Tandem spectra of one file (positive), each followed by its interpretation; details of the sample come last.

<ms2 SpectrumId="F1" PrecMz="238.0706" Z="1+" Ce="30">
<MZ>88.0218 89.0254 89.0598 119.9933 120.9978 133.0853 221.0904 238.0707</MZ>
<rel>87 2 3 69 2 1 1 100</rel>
<ann>"C3H6NS+" "" "" "C3H6NS2+" "" "" "" "C12H16NS2+ (precursor)"</ann>
</ms2>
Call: Ion formula probably C12H16NS2+. It comes off at 8.6 min.
Structure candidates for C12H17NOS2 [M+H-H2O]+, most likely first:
CC(SC(=S)N(C)C)C(O)c1ccccc1 (in silico) (0.07)
CN(C)C(=S)SCC(C)(O)c1ccccc1 (in silico) (0.04)
not listed (0.89)

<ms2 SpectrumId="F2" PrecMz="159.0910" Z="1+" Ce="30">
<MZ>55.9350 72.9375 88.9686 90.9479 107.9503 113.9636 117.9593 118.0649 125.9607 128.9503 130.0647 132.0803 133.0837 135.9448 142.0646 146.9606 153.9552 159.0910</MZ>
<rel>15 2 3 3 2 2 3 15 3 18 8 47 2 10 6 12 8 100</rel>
<ann>"" "" "" "" "" "" "" "C8H8N+ (loss of C2H3N)" "" "" "C9H8N+ (loss of CH3N)" "C9H10N+ (loss of HCN)" "" "" "C10H8N+ (loss of NH3)" "" "" "C10H11N2+ (precursor)"</ann>
</ms2>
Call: Composition C10H11N2+; not identified further. It comes off at 8.2 min.

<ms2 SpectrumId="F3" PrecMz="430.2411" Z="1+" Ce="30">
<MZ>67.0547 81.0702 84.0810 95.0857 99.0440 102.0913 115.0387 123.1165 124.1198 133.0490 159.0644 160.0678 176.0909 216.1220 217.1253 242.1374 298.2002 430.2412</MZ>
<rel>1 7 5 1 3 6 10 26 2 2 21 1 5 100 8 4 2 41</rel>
<ann>"" "C6H9+" "C5H10N+" "" "" "C5H12NO+" "C5H7O3+" "C9H15+" "" "" "C7H11O4+" "" "C7H14NO4+" "C10H18NO4+" "" "C12H20NO4+" "" "C21H36NO8+ (precursor)"</ann>
</ms2>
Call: Composition C21H36NO8+; not identified further. Class: Carboxylic acids and derivatives. It comes off at 8.8 min.

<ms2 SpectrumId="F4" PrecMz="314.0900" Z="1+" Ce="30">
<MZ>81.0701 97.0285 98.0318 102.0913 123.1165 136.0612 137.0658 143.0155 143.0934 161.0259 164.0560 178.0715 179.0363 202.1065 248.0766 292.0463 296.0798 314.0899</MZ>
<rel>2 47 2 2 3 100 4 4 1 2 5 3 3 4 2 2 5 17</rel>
<ann>"" "C5H5O2+" "" "" "" "C5H6N5+" "" "C6H7O2S+" "" "" "C6H6N5O+" "C7H8N5O+" "" "" "" "" "" "C11H16N5O4S+ (precursor)"</ann>
</ms2>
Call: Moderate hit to 5'-Deoxy-5'-(methylsulfinyl)adenosine, CS(=O)CC1OC(n2cnc3c(N)ncnc32)C(O)C1O; C11H15N5O4S as [M+H]+. The formula is firmer than the structure. (Nucleosides, nucleotides, and analogues > 5'-deoxyribonucleosides). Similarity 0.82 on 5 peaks. It comes off at 8.2 min.

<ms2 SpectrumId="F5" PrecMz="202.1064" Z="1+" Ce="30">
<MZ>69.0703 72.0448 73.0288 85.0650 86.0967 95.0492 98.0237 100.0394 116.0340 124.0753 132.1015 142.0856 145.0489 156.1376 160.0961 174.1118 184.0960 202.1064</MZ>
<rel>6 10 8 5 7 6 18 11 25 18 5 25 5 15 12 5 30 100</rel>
<ann>"C5H9+" "C3H6NO+" "C3H5O2+" "C5H9O+" "C5H12N+" "C6H7O+" "C4H4NO2+" "C4H6NO2+" "C4H6NO3+ (loss of C5H10O)" "C7H10NO+ (loss of C2H6O3)" "C6H14NO2+ (loss of C3H2O2)" "C7H12NO2+ (loss of C2H4O2)" "C6H9O4+ (loss of C3H7N)" "" "C7H14NO3+ (loss of C2H2O)" "C8H16NO3+ (loss of CO)" "C9H14NO3+ (loss of H2O)" "C9H16NO4+ (precursor)"</ann>
</ms2>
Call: Composition C9H16NO4+; not identified further. Class: Organooxygen compounds. It comes off at 8.2 min.

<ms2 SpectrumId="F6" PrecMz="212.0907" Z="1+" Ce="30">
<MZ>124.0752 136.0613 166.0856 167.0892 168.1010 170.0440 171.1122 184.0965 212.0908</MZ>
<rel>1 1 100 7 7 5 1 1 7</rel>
<ann>"" "" "C9H12NO2+ (loss of CH2O2)" "" "C9H14NO2+ (loss of CO2)" "C7H8NO4+ (loss of C3H6)" "" "" "C10H14NO4+ (precursor)"</ann>
</ms2>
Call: C10H14NO4+; most likely C10H13NO4 as [M+H]+. No structure assigned. It comes off at 8.6 min.

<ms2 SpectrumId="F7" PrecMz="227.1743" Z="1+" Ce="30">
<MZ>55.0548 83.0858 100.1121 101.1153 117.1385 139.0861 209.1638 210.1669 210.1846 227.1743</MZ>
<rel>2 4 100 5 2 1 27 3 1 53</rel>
<ann>"" "C6H11+" "C6H14N+" "" "" "" "C12H21N2O+ (loss of H2O)" "" "" "C12H23N2O2+ (precursor)"</ann>
</ms2>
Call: Composition C12H23N2O2+; not identified further. It comes off at 8.4 min.

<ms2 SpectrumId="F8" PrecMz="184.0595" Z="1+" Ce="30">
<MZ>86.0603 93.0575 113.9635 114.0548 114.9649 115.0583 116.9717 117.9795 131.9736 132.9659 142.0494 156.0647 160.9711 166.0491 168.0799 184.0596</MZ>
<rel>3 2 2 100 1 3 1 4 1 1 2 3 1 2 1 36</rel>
<ann>"" "" "" "C5H8NO2+ (loss of C3H2O2)" "" "" "" "" "" "" "" "" "" "" "" "C8H10NO4+ (precursor)"</ann>
</ms2>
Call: Composition C8H10NO4+; not identified further. It comes off at 8.8 min.

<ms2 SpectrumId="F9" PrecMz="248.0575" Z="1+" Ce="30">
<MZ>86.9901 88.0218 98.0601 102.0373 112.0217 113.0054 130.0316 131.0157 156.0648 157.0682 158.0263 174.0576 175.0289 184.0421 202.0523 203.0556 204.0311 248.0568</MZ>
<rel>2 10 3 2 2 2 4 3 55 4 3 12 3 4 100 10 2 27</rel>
<ann>"" "C3H6NS+" "" "" "" "" "C5H8NOS+" "" "C7H10NO3+ (loss of C2H4O2S)" "" "" "C7H12NO2S+ (loss of C2H2O3)" "" "" "C8H12NO3S+ (loss of CH2O2)" "" "" "C9H14NO5S+ (precursor)"</ann>
</ms2>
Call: Composition C9H14NO5S+; not identified further. Class: Carboxylic acids and derivatives. It comes off at 8.9 min.

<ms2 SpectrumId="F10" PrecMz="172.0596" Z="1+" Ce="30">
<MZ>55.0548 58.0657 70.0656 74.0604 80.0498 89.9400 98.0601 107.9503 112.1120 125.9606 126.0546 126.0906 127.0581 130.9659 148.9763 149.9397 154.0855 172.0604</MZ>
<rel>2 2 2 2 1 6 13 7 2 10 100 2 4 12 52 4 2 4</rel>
<ann>"" "" "" "" "" "" "C5H8NO+ (loss of C2H2O3)" "" "" "" "C6H8NO2+ (loss of CH2O2)" "" "" "" "" "" "" "C7H10NO4+ (precursor)"</ann>
</ms2>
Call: Composition C7H10NO4+; not identified further. It comes off at 8.3 min.

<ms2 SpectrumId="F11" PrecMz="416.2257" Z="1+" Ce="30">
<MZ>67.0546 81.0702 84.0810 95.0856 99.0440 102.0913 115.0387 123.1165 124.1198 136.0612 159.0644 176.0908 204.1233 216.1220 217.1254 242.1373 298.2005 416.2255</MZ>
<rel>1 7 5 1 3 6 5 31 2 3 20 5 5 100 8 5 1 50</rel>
<ann>"" "C6H9+" "C5H10N+" "" "" "C5H12NO+" "C5H7O3+" "C9H15+" "" "" "C7H11O4+" "C7H14NO4+" "C9H18NO4+" "C10H18NO4+" "" "" "" "C20H34NO8+ (precursor)"</ann>
</ms2>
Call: Ion formula probably C20H34NO8+. It comes off at 8.4 min.

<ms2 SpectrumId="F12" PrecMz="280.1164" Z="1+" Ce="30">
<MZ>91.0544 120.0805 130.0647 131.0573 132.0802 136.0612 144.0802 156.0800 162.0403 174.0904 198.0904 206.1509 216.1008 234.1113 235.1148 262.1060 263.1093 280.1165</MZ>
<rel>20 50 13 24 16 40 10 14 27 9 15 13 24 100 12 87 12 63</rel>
<ann>"C7H7+" "C8H10N+" "C9H8N+" "" "C9H10N+" "C4H10NO4+" "C10H10N+" "C11H10N+" "C5H8NO5+" "C11H12NO+" "C13H12NO+ (loss of CH6O4)" "" "C13H14NO2+ (loss of CH2O2 + H2O)" "C13H16NO3+ (loss of CH2O2)" "" "C14H16NO4+ (loss of H2O)" "" "C14H18NO5+ (precursor)"</ann>
</ms2>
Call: Composition C14H18NO5+; not identified further. Class: Carboxylic acids and derivatives. It comes off at 8.1 min.

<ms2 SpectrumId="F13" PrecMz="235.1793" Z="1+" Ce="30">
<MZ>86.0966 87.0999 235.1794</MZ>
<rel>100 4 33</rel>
<ann>"C5H12N+" "" "C14H23N2O+ (precursor)"</ann>
</ms2>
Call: C14H23N2O+; most likely C14H22N2O as [M+H]+. No structure assigned. It comes off at 8.5 min.

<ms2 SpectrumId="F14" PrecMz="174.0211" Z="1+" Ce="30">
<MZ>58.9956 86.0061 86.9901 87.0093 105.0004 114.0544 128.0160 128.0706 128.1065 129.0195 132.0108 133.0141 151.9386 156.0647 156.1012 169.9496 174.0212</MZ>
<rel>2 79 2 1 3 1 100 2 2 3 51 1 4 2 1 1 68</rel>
<ann>"" "C3H4NS+ (loss of C3H4O3)" "" "" "" "" "C5H6NOS+ (loss of CH2O2)" "" "" "" "C4H6NO2S+ (loss of C2H2O)" "" "" "" "" "" "C6H8NO3S+ (precursor)"</ann>
</ms2>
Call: C6H8NO3S+; most likely C6H7NO3S as [M+H]+. No structure assigned. It comes off at 8.8 min.
Structure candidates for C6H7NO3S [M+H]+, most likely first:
CC(=O)C1=NC(C(=O)O)CS1 (in silico) (0.21)
7-oxo-4-thia-1-azabicyclo[3.2.0]heptane-2-carboxylic acid, O=C(O)C1CSC2CC(=O)N21 (0.07)
not listed (0.72)

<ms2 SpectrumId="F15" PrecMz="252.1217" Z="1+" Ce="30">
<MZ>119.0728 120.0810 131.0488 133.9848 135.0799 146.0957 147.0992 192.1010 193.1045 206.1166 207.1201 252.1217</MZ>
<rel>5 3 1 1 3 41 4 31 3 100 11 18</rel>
<ann>"" "" "" "" "" "C10H12N+" "" "C11H14NO2+ (loss of C2H4O2)" "" "C12H16NO2+ (loss of CH2O2)" "" "C13H18NO4+ (precursor)"</ann>
</ms2>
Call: C13H18NO4+; most likely C13H17NO4 as [M+H]+. No structure assigned. Class: Carboxylic acids and derivatives. It comes off at 8.5 min.
Structure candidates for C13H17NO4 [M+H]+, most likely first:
COC(=O)C(C)NC(Cc1ccccc1)C(=O)O (in silico) (0.10)
1-methyl hydrogen 3-phenyl-2(s),2'(s)-iminodipropionate, COC(=O)C(Cc1ccccc1)NC(C)C(=O)O (0.08)
CC(CC(=O)O)NC(Cc1ccccc1)C(=O)O (in silico) (0.04)
not listed (0.78)

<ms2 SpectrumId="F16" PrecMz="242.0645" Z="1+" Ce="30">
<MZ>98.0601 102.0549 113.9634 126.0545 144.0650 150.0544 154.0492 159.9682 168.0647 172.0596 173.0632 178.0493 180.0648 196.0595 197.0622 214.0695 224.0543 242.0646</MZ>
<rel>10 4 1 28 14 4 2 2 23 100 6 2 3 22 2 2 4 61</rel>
<ann>"C5H8NO+" "C4H8NO2+" "" "C6H8NO2+" "C6H10NO3+ (loss of C4H2O3)" "" "" "" "C8H10NO3+ (loss of C2H2O3)" "C7H10NO4+ (loss of C3H2O2)" "" "" "" "C9H10NO4+ (loss of CH2O2)" "" "" "C10H10NO5+ (loss of H2O)" "C10H12NO6+ (precursor)"</ann>
</ms2>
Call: Composition C10H12NO6+; not identified further. Class: Carboxylic acids and derivatives. It comes off at 8.8 min.

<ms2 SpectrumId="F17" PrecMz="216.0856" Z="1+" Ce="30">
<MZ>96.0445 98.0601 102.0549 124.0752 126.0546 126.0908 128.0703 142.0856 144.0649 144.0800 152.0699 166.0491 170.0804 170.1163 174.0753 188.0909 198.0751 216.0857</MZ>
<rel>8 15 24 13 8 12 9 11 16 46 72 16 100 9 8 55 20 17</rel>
<ann>"C5H6NO+" "C5H8NO+" "C4H8NO2+" "C7H10NO+ (loss of C2H4O4)" "C6H8NO2+ (loss of C3H6O3)" "C7H12NO+ (loss of C2H2O4)" "C6H10NO2+ (loss of C3H4O3)" "C7H12NO2+ (loss of C2H2O3)" "C6H10NO3+ (loss of C3H4O2)" "" "C8H10NO2+ (loss of CH2O2 + H2O)" "C8H8NO3+ (loss of CH6O2)" "C8H12NO3+ (loss of CH2O2)" "" "C7H12NO4+ (loss of C2H2O)" "C8H14NO4+ (loss of CO)" "C9H12NO4+ (loss of H2O)" "C9H14NO5+ (precursor)"</ann>
</ms2>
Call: Composition C9H14NO5+; not identified further. Class: Carboxylic acids and derivatives. It comes off at 8.5 min.

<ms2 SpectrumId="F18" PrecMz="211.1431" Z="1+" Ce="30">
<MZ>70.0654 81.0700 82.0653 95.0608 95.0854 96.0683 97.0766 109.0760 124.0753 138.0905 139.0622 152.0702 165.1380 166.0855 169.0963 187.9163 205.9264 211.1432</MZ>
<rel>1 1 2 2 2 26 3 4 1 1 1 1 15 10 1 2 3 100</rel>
<ann>"C4H8N+" "C6H9+" "C5H8N+" "C5H7N2+" "C7H11+" "" "C5H9N2+" "C6H9N2+" "C7H10NO+ (loss of C4H9NO)" "C8H12NO+ (loss of C3H7NO)" "" "C8H10NO2+ (loss of C3H9N)" "C10H17N2+ (loss of CH2O2)" "C9H12NO2+ (loss of C2H7N)" "C8H13N2O2+ (loss of C3H6)" "" "" "C11H19N2O2+ (precursor)"</ann>
</ms2>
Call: C11H19N2O2+; most likely C11H18N2O2 as [M+H]+. No structure assigned. It comes off at 8.4 min.
Structure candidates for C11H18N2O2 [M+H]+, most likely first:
Cyclo(proline-leucine), CC(C)CC1NC(=O)C2CCCN2C1=O (0.12)
not listed (0.88)

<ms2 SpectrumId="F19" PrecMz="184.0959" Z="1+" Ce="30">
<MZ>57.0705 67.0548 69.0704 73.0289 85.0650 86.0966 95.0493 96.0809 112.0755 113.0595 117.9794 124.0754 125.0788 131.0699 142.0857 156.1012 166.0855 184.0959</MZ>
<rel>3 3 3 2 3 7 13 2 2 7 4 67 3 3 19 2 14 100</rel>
<ann>"C4H9+" "C5H7+" "C5H9+" "" "" "C5H12N+ (loss of C4H2O3)" "C6H7O+ (loss of C3H7NO2)" "" "" "C6H9O2+ (loss of C3H5NO)" "" "C7H10NO+ (loss of C2H4O2)" "" "C6H11O3+ (loss of C3H3N)" "C7H12NO2+ (loss of C2H2O)" "" "C9H12NO2+ (loss of H2O)" "C9H14NO3+ (precursor)"</ann>
</ms2>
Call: Composition C9H14NO3+; not identified further. It comes off at 8.2 min.

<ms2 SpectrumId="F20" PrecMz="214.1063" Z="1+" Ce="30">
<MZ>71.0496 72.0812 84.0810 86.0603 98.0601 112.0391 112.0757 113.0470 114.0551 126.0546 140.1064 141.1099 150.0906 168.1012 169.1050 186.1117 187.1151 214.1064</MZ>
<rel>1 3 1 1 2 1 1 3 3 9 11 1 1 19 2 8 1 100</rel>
<ann>"C4H7O+" "C4H10N+" "" "" "C5H8NO+" "C5H6NO2+" "" "" "C5H8NO2+" "C6H8NO2+ (loss of C4H8O2)" "C8H14NO+ (loss of C2H2O3)" "" "" "C9H14NO2+ (loss of CH2O2)" "" "C9H16NO3+ (loss of CO)" "" "C10H16NO4+ (precursor)"</ann>
</ms2>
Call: C10H16NO4+; most likely C10H15NO4 as [M+H]+. No structure assigned. Class: Carboxylic acids and derivatives. It comes off at 8.5 min.
Structure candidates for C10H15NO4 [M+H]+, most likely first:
Cc1cc(O)n(C(C(=O)O)C(C)C)c1O (in silico) (0.05)
2-(2,3-dihydrofuran-4-carbonylamino)-3-methylbutanoic acid, CC(C)C(NC(=O)C1=COCC1)C(=O)O (0.05)
not listed (0.90)

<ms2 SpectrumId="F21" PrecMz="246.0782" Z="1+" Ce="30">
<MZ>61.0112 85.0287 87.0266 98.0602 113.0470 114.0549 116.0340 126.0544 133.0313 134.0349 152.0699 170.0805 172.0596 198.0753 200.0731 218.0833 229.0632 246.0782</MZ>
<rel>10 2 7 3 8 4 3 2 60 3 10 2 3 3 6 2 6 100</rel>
<ann>"C2H5S+" "" "C4H7S+" "C5H8NO+" "" "C5H8NO2+" "C4H6NO3+" "" "C5H9O2S+" "" "C8H10NO2+ (loss of C2H6O2S)" "C8H12NO3+ (loss of C2H4OS)" "C7H10NO4+ (loss of C3H6S)" "C9H12NO4+ (loss of CH4S)" "C9H14NO2S+ (loss of CH2O2)" "" "" "C10H16NO4S+ (precursor)"</ann>
</ms2>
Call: Composition C10H16NO4S+; not identified further. Class: Carboxylic acids and derivatives. It comes off at 8.6 min.

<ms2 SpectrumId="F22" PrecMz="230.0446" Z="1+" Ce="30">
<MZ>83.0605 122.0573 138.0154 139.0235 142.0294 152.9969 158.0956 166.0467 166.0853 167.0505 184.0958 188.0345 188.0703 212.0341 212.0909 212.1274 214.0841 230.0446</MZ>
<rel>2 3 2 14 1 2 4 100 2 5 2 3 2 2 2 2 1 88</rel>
<ann>"" "" "" "" "" "" "" "C6H9NNaO3+ (loss of CH4OS)" "" "" "" "" "" "" "" "" "" "C7H13NNaO4S+ (precursor)"</ann>
</ms2>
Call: C7H13NNaO4S+; most likely C7H13NO4S as [M+Na]+. No structure assigned. Class: Carboxylic acids and derivatives. It comes off at 8.5 min.
Structure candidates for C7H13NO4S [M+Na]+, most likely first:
N-Acetylmethionine sulfoxide, CC(=O)NC(CCS(C)=O)C(=O)O (0.44)
not listed (0.56)

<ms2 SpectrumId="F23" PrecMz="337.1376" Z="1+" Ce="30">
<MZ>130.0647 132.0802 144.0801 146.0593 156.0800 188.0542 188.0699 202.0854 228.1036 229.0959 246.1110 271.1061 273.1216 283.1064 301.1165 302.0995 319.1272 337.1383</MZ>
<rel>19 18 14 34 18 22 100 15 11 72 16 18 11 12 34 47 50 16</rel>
<ann>"C9H8N+" "C9H10N+" "C10H10N+" "C9H8NO+" "C11H10N+" "C7H10NO5+" "C11H10NO2+" "C12H12NO2+" "" "C13H13N2O2+" "" "" "" "C16H15N2O3+ (loss of 3 H2O)" "" "" "C16H19N2O5+ (loss of H2O)" "C16H21N2O6+ (precursor)"</ann>
</ms2>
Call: C16H21N2O6+; most likely C16H20N2O6 as [M+H]+. No structure assigned. It comes off at 8.3 min.
Structure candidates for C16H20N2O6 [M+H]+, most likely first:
NC(Cc1cn(C2OCC(O)C(O)C2O)c2ccccc12)C(=O)O (0.08)
NC(Cc1c(C2OCC(O)C(O)C2O)[nH]c2ccccc12)C(=O)O (0.08)
NC(Cc1cn(C2OC(CO)C(O)C2O)c2ccccc12)C(=O)O (in silico) (0.05)
O=C(O)C1Cc2c([nH]c3ccccc23)C(C(O)C(O)C(O)CO)N1 (0.05)
not listed (0.74)

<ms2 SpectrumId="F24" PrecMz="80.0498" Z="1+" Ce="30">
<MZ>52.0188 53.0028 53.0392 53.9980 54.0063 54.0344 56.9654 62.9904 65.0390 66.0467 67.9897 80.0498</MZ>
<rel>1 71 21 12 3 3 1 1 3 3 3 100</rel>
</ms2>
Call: No confident match or formula. It comes off at 8.3 min.

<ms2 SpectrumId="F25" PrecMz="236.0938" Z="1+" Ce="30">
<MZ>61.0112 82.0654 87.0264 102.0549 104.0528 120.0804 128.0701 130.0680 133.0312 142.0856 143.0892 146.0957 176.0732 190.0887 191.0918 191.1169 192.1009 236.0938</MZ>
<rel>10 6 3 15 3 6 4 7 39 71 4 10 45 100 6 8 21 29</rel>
<ann>"C2H5S+" "C5H8N+" "C4H7S+" "C4H8NO2+" "C4H10NS+" "" "C6H10NO2+" "C6H12NS+" "C5H9O2S+" "C7H12NO2+ (loss of C2H6O2S)" "" "" "C7H14NO2S+ (loss of C2H4O2)" "C8H16NO2S+ (loss of CH2O2)" "" "" "" "C9H18NO4S+ (precursor)"</ann>
</ms2>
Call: Level 3: related to the [M+H]+ ion of N-lactoyl-Methionine, CSCCC(NC(=O)C(C)O)C(=O)O, with +CH2 (+14.0157 Da). 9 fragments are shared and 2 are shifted. So [M+H]+ of C9H17NO4S. Suggests one more CH2 (methylated form or homolog). The scaffold is a hypothesis. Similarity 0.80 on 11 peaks. It comes off at 8.2 min.

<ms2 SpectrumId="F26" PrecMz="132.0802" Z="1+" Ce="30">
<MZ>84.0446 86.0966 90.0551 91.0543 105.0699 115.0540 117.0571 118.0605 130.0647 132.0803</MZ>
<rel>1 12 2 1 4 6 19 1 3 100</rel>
<ann>"" "" "" "C7H7+ (loss of C2H3N)" "C8H9+ (loss of HCN)" "C9H7+ (loss of NH3)" "C8H7N+•" "" "" "C9H10N+ (precursor)"</ann>
</ms2>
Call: Composition C9H10N+; not identified further. Class: Indoles and derivatives. It comes off at 8.3 min.

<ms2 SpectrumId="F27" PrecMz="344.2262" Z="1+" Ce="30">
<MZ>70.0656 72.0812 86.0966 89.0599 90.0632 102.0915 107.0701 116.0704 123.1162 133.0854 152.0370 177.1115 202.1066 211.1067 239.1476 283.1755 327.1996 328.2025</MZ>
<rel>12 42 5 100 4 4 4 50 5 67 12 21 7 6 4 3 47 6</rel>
<ann>"" "" "" "C4H9O2+" "" "" "" "" "C9H15+" "C6H13O3+" "" "C8H17O4+" "" "" "C10H23O6+" "" "C14H31O8+ (loss of NH3)" ""</ann>
</ms2>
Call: Composition C14H34NO8+; not identified further. Class: Organooxygen compounds. It comes off at 8.3 min.

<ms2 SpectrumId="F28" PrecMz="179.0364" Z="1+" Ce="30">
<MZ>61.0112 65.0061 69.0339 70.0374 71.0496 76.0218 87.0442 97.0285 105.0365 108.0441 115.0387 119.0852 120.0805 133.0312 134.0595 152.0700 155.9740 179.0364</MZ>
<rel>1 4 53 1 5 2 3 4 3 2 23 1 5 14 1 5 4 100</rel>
<ann>"" "CH5OS+" "C4H5O+" "" "C4H7O+" "" "C4H7O2+ (loss of C2H4O2S)" "C5H5O2+ (loss of CH6O2S)" "C4H9OS+ (loss of C2H2O3)" "" "C5H7O3+ (loss of CH4OS)" "" "" "C5H9O2S+ (loss of CH2O2)" "" "" "" "C6H11O4S+ (precursor)"</ann>
</ms2>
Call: Best formula C6H10O4S as [M+H]+; not identified further. It comes off at 8.3 min.

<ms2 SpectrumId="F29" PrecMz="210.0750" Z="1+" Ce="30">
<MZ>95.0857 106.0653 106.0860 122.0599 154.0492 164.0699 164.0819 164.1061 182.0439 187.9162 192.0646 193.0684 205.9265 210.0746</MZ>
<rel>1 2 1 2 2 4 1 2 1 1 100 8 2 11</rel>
<ann>"" "" "" "" "" "" "" "" "" "" "C10H10NO3+ (loss of H2O)" "" "" "C10H12NO4+ (precursor)"</ann>
</ms2>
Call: C10H12NO4+; most likely C10H11NO4 as [M+H]+. No structure assigned. It comes off at 8.7 min.
Structure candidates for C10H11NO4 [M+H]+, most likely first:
4-Hydroxyphenylacetylglycine, O=C(O)CNC(=O)Cc1ccc(O)cc1 (0.12)
N-Formyl-tyrosine, O=CNC(Cc1ccc(O)cc1)C(=O)O (0.03)
not listed (0.85)

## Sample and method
Organism: Homo sapiens
Material: colorectal cancer cells
Method: positive mode, HSS T3 reversed phase
Strain: RKO
Time: 72 h pyruvate deprivation
Genotype: SIRT3 knockdown (shSIRT3)
Treatment: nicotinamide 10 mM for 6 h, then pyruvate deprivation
Title: SIRT3 induces cell senescence via regulating deacetylation of SLC25A13 in colorectal cancer
Repository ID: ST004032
